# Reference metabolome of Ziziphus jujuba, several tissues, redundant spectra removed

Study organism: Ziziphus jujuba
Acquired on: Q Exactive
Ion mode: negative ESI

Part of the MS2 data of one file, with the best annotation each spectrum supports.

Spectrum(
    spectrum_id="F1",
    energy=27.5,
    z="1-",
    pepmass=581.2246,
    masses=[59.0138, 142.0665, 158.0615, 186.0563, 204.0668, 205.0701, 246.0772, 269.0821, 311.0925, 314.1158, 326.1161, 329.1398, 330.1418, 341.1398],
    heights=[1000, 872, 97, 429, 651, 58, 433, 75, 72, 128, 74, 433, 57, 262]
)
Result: Formula C32H33F3N2O5 ([M-H]-), rings plus double bonds: 16. No structure assigned.
Peaks:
341.1398 C20H21O5-
329.1398 C19H21O5-
326.1161 C20H15F3N-
314.1158 C19H15F3N-
311.0925 C18H15O5-
269.0821 C16H13O4-
246.0772 C13H12NO4-
204.0668 C11H10NO3-
186.0563 C11H8NO2-
142.0665 C10H8N-
59.0138 C2H3O2-

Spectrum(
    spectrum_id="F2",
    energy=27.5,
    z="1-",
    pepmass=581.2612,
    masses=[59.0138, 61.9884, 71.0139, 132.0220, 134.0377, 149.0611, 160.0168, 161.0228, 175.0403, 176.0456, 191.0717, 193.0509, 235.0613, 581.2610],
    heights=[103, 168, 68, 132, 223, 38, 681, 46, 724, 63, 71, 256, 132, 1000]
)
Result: Composition C29H41O12-; not identified further. Confidence 0.96.
Peaks:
581.2610 C29H41O12- (precursor)
235.0613 C12H11O5-
193.0509 C10H9O4-
191.0717 C11H11O3-
175.0403 C10H7O3-
149.0611 C9H9O2-
134.0377 C8H6O2-•
71.0139 C3H3O2-
59.0138 C2H3O2-

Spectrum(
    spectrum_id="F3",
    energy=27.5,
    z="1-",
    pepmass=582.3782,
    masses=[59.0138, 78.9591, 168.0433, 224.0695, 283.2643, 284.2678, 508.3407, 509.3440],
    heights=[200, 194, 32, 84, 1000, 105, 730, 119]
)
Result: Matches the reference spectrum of LPC 18:0: C26H54NO7P, ion [M+CH3COO]-.
Peaks:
508.3407 C25H51NO7P- loss of C3H6O2
283.2643 C18H35O2-
224.0695 C7H15NO5P-
168.0433 C4H11NO4P-
78.9591 O3P-

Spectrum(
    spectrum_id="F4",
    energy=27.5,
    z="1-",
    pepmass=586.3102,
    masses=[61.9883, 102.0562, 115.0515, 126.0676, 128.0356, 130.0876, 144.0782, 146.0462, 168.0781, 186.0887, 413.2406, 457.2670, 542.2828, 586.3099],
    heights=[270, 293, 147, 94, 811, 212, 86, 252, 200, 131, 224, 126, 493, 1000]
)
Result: Composition C26H44N5O10-; not identified further. Confidence 0.98.
Peaks:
586.3099 C26H44N5O10- (precursor)
542.2828 C24H40N5O9- loss of C2H4O
457.2670 C21H37N4O7-
186.0887 C7H12N3O3-
168.0781 C7H10N3O2-
146.0462 C5H8NO4-
144.0782 C5H10N3O2-
130.0876 C6H12NO2-
128.0356 C5H6NO3-
126.0676 C5H8N3O-
115.0515 C4H7N2O2-
102.0562 C4H8NO2-

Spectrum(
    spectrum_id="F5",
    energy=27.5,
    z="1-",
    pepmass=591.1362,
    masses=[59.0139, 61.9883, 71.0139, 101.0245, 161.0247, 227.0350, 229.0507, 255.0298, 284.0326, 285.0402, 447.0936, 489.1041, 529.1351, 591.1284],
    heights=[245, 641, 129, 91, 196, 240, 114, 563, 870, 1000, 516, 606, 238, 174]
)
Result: Composition C27H27O15-; not identified further. Confidence 1.00.
Peaks:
529.1351 C26H25O12- loss of CH2O3
489.1041 C23H21O12-
447.0936 C21H19O11-
285.0402 C15H9O6-
284.0326 C15H8O6-•
229.0507 C13H9O4-
227.0350 C13H7O4-
161.0247 C9H5O3-
101.0245 C4H5O3-
71.0139 C3H3O2-
59.0139 C2H3O2-

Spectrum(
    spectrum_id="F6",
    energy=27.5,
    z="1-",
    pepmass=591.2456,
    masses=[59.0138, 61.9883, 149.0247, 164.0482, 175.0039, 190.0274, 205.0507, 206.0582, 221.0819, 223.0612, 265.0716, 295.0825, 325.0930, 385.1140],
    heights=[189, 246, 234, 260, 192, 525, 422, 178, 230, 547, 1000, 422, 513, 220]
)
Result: Composition C30H39O12-; not identified further. Confidence 0.99.
Peaks:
385.1140 C17H21O10-
325.0930 C15H17O8-
295.0825 C14H15O7-
265.0716 C13H13O6-
223.0612 C11H11O5-
221.0819 C12H13O4-
206.0582 C11H10O4-•
205.0507 C11H9O4-
190.0274 C10H6O4-•
164.0482 C9H8O3-•
149.0247 C8H5O3-
59.0138 C2H3O2-

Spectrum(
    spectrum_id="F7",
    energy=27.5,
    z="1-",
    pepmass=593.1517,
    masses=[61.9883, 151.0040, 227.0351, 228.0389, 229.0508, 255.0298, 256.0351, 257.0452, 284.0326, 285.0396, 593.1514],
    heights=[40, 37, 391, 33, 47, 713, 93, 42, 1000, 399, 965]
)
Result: Neutral formula C27H30O15 ([M-H]-); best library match kaempferol-3-O-rutinoside, SMILES CC1OC(OCC2OC(Oc3c(-c4ccc(O)cc4)oc4cc(O)cc(O)c4c3=O)C(O)C(O)C2O)C(O)C(O)C1O. Alternative with the same formula: Kaempferol-3-O-glucosyl(1-2)rhamnoside (CC1OC(Oc2c(-c3ccc(O)cc3)oc3cc(O)cc(O)c3c2=O)C(OC2OC(CO)C(O)C(O)C2O)C(O)C1O).
Peaks:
593.1514 C27H29O15- (precursor)
284.0326 C15H8O6-•
257.0452 C14H9O5-
229.0508 C13H9O4-
227.0351 C13H7O4-

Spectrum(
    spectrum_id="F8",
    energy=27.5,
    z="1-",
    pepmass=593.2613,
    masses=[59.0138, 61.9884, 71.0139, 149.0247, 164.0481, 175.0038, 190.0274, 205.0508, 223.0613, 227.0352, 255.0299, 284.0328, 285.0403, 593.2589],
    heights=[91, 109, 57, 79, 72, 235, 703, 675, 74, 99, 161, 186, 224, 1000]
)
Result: Composition C30H41O12-; not identified further. Confidence 1.00.
Peaks:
593.2589 C30H41O12- (precursor)
285.0403 C15H9O6-
284.0328 C15H8O6-•
227.0352 C13H7O4-
223.0613 C11H11O5-
205.0508 C11H9O4-
190.0274 C10H6O4-•
164.0481 C9H8O3-•
149.0247 C8H5O3-
71.0139 C3H3O2-
59.0138 C2H3O2-

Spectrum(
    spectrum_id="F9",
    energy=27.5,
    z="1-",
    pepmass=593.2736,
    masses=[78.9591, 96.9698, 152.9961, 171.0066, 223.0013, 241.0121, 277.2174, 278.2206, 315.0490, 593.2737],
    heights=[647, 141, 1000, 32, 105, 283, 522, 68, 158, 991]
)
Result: lysophosphatidylinositol; LPI 18:3; C27H47O12P; [M-H]-.
Peaks:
593.2737 C27H46O12P- (precursor)
315.0490 C9H16O10P-
277.2174 C18H29O2-
241.0121 C6H10O8P-
223.0013 C6H8O7P-
152.9961 C3H6O5P-
96.9698 H2O4P-
78.9591 O3P-

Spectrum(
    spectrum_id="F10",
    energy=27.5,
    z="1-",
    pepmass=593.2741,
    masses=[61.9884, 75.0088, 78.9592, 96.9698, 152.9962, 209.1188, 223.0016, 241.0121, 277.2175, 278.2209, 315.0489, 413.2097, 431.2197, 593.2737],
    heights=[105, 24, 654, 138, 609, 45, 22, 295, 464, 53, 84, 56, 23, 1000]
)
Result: Level 3: LPI 18:3 | C27H47O12P | [M-H]-.
Peaks:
593.2737 C27H46O12P- (precursor)
413.2097 C21H34O6P-
315.0489 C9H16O10P-
277.2175 C18H29O2-
241.0121 C6H10O8P-
209.1188 C12H17O3-
152.9962 C3H6O5P-
96.9698 H2O4P-
78.9592 O3P-

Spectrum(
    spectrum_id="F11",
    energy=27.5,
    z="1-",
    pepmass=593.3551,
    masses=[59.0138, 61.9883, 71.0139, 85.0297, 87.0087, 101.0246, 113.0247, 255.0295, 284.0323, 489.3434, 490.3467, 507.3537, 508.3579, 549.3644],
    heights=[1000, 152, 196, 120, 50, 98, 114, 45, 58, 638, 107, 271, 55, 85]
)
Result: Composition C29H53O12-; not identified further. Confidence 0.96.
Peaks:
549.3644 C28H53O10- loss of CO2
507.3537 C26H51O9- loss of C3H2O3
489.3434 C26H49O8-
113.0247 C5H5O3-
101.0246 C4H5O3-
87.0087 C3H3O3-
85.0297 C4H5O2-
71.0139 C3H3O2-
59.0138 C2H3O2-

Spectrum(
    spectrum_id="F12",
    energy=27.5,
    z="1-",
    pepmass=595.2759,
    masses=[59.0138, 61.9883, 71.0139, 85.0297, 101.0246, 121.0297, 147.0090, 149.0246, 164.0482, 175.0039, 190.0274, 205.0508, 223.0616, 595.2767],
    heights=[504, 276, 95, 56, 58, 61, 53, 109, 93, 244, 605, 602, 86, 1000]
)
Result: Composition C30H43O12-; not identified further. Confidence 0.99.
Peaks:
595.2767 C30H43O12- (precursor)
223.0616 C11H11O5-
205.0508 C11H9O4-
190.0274 C10H6O4-•
164.0482 C9H8O3-•
149.0246 C8H5O3-
121.0297 C7H5O2-
101.0246 C4H5O3-
85.0297 C4H5O2-
71.0139 C3H3O2-
59.0138 C2H3O2-

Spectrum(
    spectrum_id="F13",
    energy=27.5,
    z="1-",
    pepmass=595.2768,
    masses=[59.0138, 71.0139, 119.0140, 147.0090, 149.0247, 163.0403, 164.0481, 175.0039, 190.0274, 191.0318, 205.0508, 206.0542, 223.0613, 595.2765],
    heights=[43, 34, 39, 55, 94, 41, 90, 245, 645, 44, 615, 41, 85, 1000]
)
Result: C30H43O12-; most likely C30H44O12 as [M-H]-. No structure assigned. Confidence 0.99.
Peaks:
595.2765 C30H43O12- (precursor)
223.0613 C11H11O5-
205.0508 C11H9O4-
190.0274 C10H6O4-•
164.0481 C9H8O3-•
163.0403 C9H7O3-
149.0247 C8H5O3-
71.0139 C3H3O2-
59.0138 C2H3O2-
Ranked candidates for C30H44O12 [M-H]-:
COc1cc(C=CC(=O)OCC2OC(OC3CC(C)C(O)(C=CC(C)O)C(C)(C)C3)C(O)C(O)C2O)cc(OC)c1O (44%)
other (56%)

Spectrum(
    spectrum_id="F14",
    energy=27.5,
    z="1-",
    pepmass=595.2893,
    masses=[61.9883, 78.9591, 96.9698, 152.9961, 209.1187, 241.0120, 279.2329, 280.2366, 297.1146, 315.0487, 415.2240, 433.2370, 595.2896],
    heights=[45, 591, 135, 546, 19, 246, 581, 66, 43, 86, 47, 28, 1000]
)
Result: lysophosphatidylinositol; LPI 18:2; C27H49O12P; [M-H]-. Double-bond position and branching are not determined.
Peaks:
595.2896 C27H48O12P- (precursor)
433.2370 C21H38O7P-
315.0487 C9H16O10P-
279.2329 C18H31O2-
241.0120 C6H10O8P-
152.9961 C3H6O5P-
96.9698 H2O4P-
78.9591 O3P-

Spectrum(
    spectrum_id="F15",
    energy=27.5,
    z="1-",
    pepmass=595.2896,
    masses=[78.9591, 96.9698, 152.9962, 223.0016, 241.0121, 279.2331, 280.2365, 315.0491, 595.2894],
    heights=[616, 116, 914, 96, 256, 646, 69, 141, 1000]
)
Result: Lipid: LPI 18:2 (C27H49O12P, [M-H]-).
Peaks:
595.2894 C27H48O12P- (precursor)
315.0491 C9H16O10P-
279.2331 C18H31O2-
241.0121 C6H10O8P-
223.0016 C6H8O7P-
152.9962 C3H6O5P-
96.9698 H2O4P-
78.9591 O3P-

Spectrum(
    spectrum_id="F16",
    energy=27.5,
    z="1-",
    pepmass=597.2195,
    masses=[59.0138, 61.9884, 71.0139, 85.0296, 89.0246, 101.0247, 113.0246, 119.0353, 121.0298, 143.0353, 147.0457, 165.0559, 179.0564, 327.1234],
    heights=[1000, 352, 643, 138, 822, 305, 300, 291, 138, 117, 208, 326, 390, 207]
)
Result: Composition C28H37O14-; not identified further. Confidence 0.99.
Peaks:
327.1234 C19H19O5-
179.0564 C6H11O6-
165.0559 C9H9O3-
147.0457 C9H7O2-
143.0353 C6H7O4-
121.0298 C7H5O2-
119.0353 C4H7O4-
113.0246 C5H5O3-
101.0247 C4H5O3-
89.0246 C3H5O3-
85.0296 C4H5O2-
71.0139 C3H3O2-
59.0138 C2H3O2-

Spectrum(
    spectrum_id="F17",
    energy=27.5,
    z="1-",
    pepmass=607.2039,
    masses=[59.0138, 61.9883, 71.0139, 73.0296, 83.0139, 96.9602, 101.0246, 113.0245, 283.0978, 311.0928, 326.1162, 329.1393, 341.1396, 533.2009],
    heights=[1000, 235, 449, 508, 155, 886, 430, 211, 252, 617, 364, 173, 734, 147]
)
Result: Composition C29H35O14-; not identified further. Confidence 0.96.
Peaks:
341.1396 C20H21O5-
329.1393 C19H21O5-
326.1162 C19H18O5-•
311.0928 C18H15O5-
283.0978 C17H15O4-
113.0245 C5H5O3-
101.0246 C4H5O3-
83.0139 C4H3O2-
73.0296 C3H5O2-
71.0139 C3H3O2-
59.0138 C2H3O2-

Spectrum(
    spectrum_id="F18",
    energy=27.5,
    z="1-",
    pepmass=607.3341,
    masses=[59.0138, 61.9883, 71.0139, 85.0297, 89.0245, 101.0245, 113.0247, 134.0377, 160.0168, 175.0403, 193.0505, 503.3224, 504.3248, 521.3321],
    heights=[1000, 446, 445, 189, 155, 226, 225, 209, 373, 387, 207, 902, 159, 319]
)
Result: Composition C29H51O13-; not identified further. Confidence 0.95.
Peaks:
521.3321 C26H49O10- loss of C3H2O3
503.3224 C26H47O9-
193.0505 C10H9O4-
175.0403 C10H7O3-
134.0377 C8H6O2-•
113.0247 C5H5O3-
101.0245 C4H5O3-
89.0245 C3H5O3-
85.0297 C4H5O2-
71.0139 C3H3O2-
59.0138 C2H3O2-

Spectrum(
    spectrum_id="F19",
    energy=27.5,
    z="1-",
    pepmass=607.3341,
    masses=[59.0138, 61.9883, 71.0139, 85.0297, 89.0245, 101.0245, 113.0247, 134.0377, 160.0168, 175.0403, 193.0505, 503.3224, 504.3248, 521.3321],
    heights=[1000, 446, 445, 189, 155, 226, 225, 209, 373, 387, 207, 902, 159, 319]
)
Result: Composition C29H51O13-; not identified further. Confidence 0.95.
Peaks:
521.3321 C26H49O10- loss of C3H2O3
503.3224 C26H47O9-
193.0505 C10H9O4-
175.0403 C10H7O3-
134.0377 C8H6O2-•
113.0247 C5H5O3-
101.0245 C4H5O3-
89.0245 C3H5O3-
85.0297 C4H5O2-
71.0139 C3H3O2-
59.0138 C2H3O2-

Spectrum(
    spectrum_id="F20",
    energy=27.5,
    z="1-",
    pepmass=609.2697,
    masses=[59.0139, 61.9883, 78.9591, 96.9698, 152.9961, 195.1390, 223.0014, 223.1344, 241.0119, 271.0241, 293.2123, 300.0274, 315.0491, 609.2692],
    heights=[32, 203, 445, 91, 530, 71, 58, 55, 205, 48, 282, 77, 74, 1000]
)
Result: Composition C27H46O13P-; not identified further. Confidence 1.00.
Peaks:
609.2692 C27H46O13P- (precursor)
315.0491 C9H16O10P-
300.0274 C15H8O7-•
293.2123 C18H29O3-
241.0119 C6H10O8P-
223.1344 C13H19O3-
223.0014 C6H8O7P-
195.1390 C12H19O2-
152.9961 C3H6O5P-
96.9698 H2O4P-
78.9591 O3P-
59.0139 C2H3O2-

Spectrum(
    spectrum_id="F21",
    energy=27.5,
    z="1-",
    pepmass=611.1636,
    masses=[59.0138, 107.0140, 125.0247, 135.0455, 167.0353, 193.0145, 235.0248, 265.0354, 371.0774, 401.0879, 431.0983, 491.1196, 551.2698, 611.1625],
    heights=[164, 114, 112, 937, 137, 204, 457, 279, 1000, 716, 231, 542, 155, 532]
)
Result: C27H31O16-; most likely C27H32O16 as [M-H]-. No structure assigned. Confidence 1.00.
Peaks:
611.1625 C27H31O16- (precursor)
491.1196 C23H23O12-
431.0983 C21H19O10-
401.0879 C20H17O9-
371.0774 C19H15O8-
265.0354 C12H9O7-
235.0248 C11H7O6-
193.0145 C9H5O5-
167.0353 C8H7O4-
135.0455 C8H7O2-
125.0247 C6H5O3-
59.0138 C2H3O2-
Ranked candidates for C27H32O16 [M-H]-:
O=C(CC(=O)c1c(O)c(C2OC(CO)C(O)C(O)C2O)c(O)c(C2OC(CO)C(O)C(O)C2O)c1O)c1ccc(O)cc1 (8%)
O=C1CC(c2ccc(O)c(O)c2)Oc2c1c(O)c(C1OC(CO)C(O)C(O)C1O)c(O)c2C1OC(CO)C(O)C(O)C1O (in silico) (6%)
O=C1CC(O)(c2ccc(O)cc2)Oc2c1c(O)c(C1OC(CO)C(O)C(O)C1O)c(O)c2C1OC(CO)C(O)C(O)C1O (5%)
other (81%)

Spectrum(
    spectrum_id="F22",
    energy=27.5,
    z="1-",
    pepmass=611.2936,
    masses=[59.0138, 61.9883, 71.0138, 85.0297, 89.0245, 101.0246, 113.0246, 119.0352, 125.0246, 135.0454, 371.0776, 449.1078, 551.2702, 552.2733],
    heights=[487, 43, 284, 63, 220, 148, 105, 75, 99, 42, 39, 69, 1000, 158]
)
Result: Composition C27H47O15-; not identified further. Confidence 0.99.
Peaks:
551.2702 C25H43O13- loss of C2H4O2
135.0454 C8H7O2-
125.0246 C6H5O3-
119.0352 C4H7O4-
113.0246 C5H5O3-
101.0246 C4H5O3-
89.0245 C3H5O3-
85.0297 C4H5O2-
71.0138 C3H3O2-
59.0138 C2H3O2-

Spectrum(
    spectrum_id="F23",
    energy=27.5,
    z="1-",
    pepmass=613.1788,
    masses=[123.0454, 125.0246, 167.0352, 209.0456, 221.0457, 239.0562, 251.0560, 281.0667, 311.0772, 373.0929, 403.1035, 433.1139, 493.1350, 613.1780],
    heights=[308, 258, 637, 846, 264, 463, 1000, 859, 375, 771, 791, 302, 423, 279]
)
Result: Composition C27H33O16-; not identified further. Confidence 1.00.
Peaks:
613.1780 C27H33O16- (precursor)
493.1350 C23H25O12-
433.1139 C21H21O10-
403.1035 C20H19O9-
373.0929 C19H17O8-
311.0772 C14H15O8-
281.0667 C13H13O7-
251.0560 C12H11O6-
239.0562 C11H11O6-
221.0457 C11H9O5-
209.0456 C10H9O5-
167.0352 C8H7O4-
125.0246 C6H5O3-
123.0454 C7H7O2-

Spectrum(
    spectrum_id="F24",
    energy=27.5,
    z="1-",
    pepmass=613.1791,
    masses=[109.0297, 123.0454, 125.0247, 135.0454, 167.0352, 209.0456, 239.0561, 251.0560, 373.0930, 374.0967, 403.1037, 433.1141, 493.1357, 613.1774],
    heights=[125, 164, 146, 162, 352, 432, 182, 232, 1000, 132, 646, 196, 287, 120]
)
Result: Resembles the [M-H]- spectrum of 1-[2,4,6-Trihydroxy-3,5-bis(beta-D-glucopyranosyl)phenyl]-3-phenyl-1-propanone (O=C(CCc1ccccc1)c1c(O)c(C2OC(CO)C(O)C(O)C2O)c(O)c(C2OC(CO)C(O)C(O)C2O)c1O, m/z 581.1876); the precursor differs by +O2. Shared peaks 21, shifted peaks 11. That gives C27H34O16 ([M-H]-). Probably two more oxygens; the site is not known. The scaffold is a hypothesis.
Peaks:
613.1774 C27H33O16- (precursor)
493.1357 C23H25O12-
433.1141 C21H21O10-
403.1037 C20H19O9-
373.0930 C19H17O8-
239.0561 C11H11O6-
209.0456 C10H9O5-
167.0352 C8H7O4-
135.0454 C8H7O2-
125.0247 C6H5O3-
123.0454 C7H7O2-
109.0297 C6H5O2-

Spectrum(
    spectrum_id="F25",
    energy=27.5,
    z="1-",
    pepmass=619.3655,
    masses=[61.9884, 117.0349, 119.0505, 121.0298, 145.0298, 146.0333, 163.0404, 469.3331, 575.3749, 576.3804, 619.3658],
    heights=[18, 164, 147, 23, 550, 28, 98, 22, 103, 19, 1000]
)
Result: C38H51O7-; most likely C38H52O7 as [M-H]-. No structure assigned. Confidence 0.97.
Peaks:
619.3658 C38H51O7- (precursor)
575.3749 C37H51O5- loss of CO2
469.3331 C30H45O4-
163.0404 C9H7O3-
145.0298 C9H5O2-
121.0298 C7H5O2-
119.0505 C8H7O-
117.0349 C8H5O-

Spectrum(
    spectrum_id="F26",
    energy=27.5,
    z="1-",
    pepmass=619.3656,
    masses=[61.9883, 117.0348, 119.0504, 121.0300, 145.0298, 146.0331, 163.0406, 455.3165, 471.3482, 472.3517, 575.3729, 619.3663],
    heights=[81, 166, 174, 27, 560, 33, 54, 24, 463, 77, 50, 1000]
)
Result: Composition C38H51O7-; not identified further. Confidence 0.99.
Peaks:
619.3663 C38H51O7- (precursor)
471.3482 C30H47O4-
455.3165 C29H43O4-
163.0406 C9H7O3-
145.0298 C9H5O2-
121.0300 C7H5O2-
119.0504 C8H7O-
117.0348 C8H5O-

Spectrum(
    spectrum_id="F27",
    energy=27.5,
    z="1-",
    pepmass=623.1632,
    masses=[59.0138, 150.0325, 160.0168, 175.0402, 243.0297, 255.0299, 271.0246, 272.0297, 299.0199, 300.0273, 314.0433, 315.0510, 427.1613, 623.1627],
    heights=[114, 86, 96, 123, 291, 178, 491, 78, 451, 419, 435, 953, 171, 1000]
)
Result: [M-H]-, C28H32O16, COc1cc(-c2oc3cc(O)cc(O)c3c(=O)c2OC2OC(COC3OC(C)C(O)C(O)C3O)C(O)C(O)C2O)ccc1O, isorhamnetin-3-O-rutinoside [level 2] The spectrum does not separate it from COc1cc(-c2oc3cc(O)cc(O)c3c(=O)c2OCC2OC(OC3OC(C)C(O)C(O)C3O)C(O)C(O)C2O)ccc1O.
Peaks:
623.1627 C28H31O16- (precursor)
315.0510 C16H11O7-
314.0433 C16H10O7-•
300.0273 C15H8O7-•
243.0297 C13H7O5-

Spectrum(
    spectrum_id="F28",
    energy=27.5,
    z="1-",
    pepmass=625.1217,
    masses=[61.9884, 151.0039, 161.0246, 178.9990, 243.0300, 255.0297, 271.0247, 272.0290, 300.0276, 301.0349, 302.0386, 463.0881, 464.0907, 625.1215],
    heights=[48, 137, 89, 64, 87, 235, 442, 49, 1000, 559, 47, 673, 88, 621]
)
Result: [M-H]- of C30H26O15: 3-O-beta-(6''-trans-caffeoyl)-galactopyranosyl quercetin, O=C(C=Cc1ccc(O)c(O)c1)OCC1OC(Oc2c(-c3ccc(O)c(O)c3)oc3cc(O)cc(O)c3c2=O)C(O)C(O)C1O, or an isomer much like it. Class: Flavonoids. Confidence 0.92.
Peaks:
625.1215 C30H25O15- (precursor)
463.0881 C21H19O12-
301.0349 C15H9O7-
300.0276 C15H8O7-•
243.0300 C13H7O5-
161.0246 C9H5O3-
Ranked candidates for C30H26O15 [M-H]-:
3-O-beta-(6''-trans-caffeoyl)-galactopyranosyl quercetin, O=C(C=Cc1ccc(O)c(O)c1)OCC1OC(Oc2c(-c3ccc(O)c(O)c3)oc3cc(O)cc(O)c3c2=O)C(O)C(O)C1O (17%)
O=C(C=Cc1ccc(O)c(O)c1)OC1C(Oc2c(-c3ccc(O)c(O)c3)oc3cc(O)cc(O)c3c2=O)OC(CO)C(O)C1O (14%)
other (69%)

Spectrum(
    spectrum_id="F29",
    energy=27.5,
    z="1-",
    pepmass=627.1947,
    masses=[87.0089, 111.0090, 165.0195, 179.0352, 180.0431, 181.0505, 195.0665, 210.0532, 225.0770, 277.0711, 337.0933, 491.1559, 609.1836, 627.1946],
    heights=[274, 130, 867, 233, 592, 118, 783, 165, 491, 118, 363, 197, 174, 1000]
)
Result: Composition C28H35O16-; not identified further. Confidence 0.97.
Peaks:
627.1946 C28H35O16- (precursor)
609.1836 C28H33O15- loss of H2O
491.1559 C24H27O11-
337.0933 C16H17O8-
225.0770 C11H13O5-
210.0532 C10H10O5-•
195.0665 C10H11O4-
181.0505 C9H9O4-
180.0431 C9H8O4-•
179.0352 C9H7O4-
165.0195 C8H5O4-
111.0090 C5H3O3-
87.0089 C3H3O3-

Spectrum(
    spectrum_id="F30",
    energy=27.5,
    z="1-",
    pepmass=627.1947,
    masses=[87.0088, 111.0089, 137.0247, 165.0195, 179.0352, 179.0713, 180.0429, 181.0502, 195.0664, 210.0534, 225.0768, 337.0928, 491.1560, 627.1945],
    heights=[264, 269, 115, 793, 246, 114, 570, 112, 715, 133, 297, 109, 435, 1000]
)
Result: Composition C28H35O16-; not identified further. Confidence 0.97.
Peaks:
627.1945 C28H35O16- (precursor)
491.1560 C24H27O11-
337.0928 C16H17O8-
225.0768 C11H13O5-
210.0534 C10H10O5-•
195.0664 C10H11O4-
181.0502 C9H9O4-
180.0429 C9H8O4-•
179.0713 C10H11O3-
179.0352 C9H7O4-
165.0195 C8H5O4-
137.0247 C7H5O3-
111.0089 C5H3O3-
87.0088 C3H3O3-

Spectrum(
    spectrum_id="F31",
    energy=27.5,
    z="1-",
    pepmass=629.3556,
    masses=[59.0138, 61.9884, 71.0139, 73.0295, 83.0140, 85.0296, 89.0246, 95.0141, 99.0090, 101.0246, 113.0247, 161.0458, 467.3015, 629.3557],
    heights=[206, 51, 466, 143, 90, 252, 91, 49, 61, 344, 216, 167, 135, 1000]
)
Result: Composition C32H53O12-; not identified further. Confidence 0.99.
Peaks:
629.3557 C32H53O12- (precursor)
467.3015 C26H43O7-
161.0458 C6H9O5-
113.0247 C5H5O3-
101.0246 C4H5O3-
99.0090 C4H3O3-
95.0141 C5H3O2-
89.0246 C3H5O3-
85.0296 C4H5O2-
83.0140 C4H3O2-
73.0295 C3H5O2-
71.0139 C3H3O2-
59.0138 C2H3O2-

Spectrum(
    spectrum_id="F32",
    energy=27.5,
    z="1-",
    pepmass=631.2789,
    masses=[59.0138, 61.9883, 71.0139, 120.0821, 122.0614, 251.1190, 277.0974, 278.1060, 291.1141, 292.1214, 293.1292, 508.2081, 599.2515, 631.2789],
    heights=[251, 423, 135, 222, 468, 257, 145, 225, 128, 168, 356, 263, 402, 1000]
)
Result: Composition C34H39N4O8-; not identified further. Class: Tetrapyrroles and derivatives. Confidence 0.95.
Peaks:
631.2789 C34H39N4O8- (precursor)
599.2515 C33H35N4O7- loss of CH4O
508.2081 C27H30N3O7-
293.1292 C18H17N2O2-
292.1214 C18H16N2O2-•
291.1141 C18H15N2O2-
278.1060 C17H14N2O2-•
251.1190 C16H15N2O-
122.0614 C7H8NO-
120.0821 C8H10N-
71.0139 C3H3O2-
59.0138 C2H3O2-

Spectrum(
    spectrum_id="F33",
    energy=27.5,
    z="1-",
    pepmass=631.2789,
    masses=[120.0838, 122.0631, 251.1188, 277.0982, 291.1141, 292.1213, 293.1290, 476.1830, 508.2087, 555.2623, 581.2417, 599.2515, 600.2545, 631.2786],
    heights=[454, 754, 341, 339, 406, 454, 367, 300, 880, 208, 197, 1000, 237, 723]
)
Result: C34H39N4O8-; most likely C34H40N4O8 as [M-H]-. No structure assigned. Confidence 0.95.
Peaks:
631.2786 C34H39N4O8- (precursor)
599.2515 C33H35N4O7- loss of CH4O
581.2417 C33H33N4O6- loss of CH6O2
555.2623 C32H35N4O5- loss of C2H4O3
508.2087 C27H30N3O7-
476.1830 C26H26N3O6-
293.1290 C18H17N2O2-
292.1213 C18H16N2O2-•
291.1141 C18H15N2O2-
277.0982 C17H13N2O2-
251.1188 C16H15N2O-
Ranked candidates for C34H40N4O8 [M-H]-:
C=CC1=C(C)C(Cc2[nH]c(C3c4[nH]c(CC5NC(=O)C(C)=C5CCO)c(C)c4C(=O)C3C(=O)OC)c(CCC(=O)O)c2C)NC1=O (8%)
C=CC1=C(C)C(C(O)c2[nH]c(C3c4[nH]c(CC5NC(=O)C(C)=C5CC)c(C)c4C(=O)C3C(=O)OC)c(CCC(=O)O)c2C)NC1=O (in silico) (3%)
other (89%)
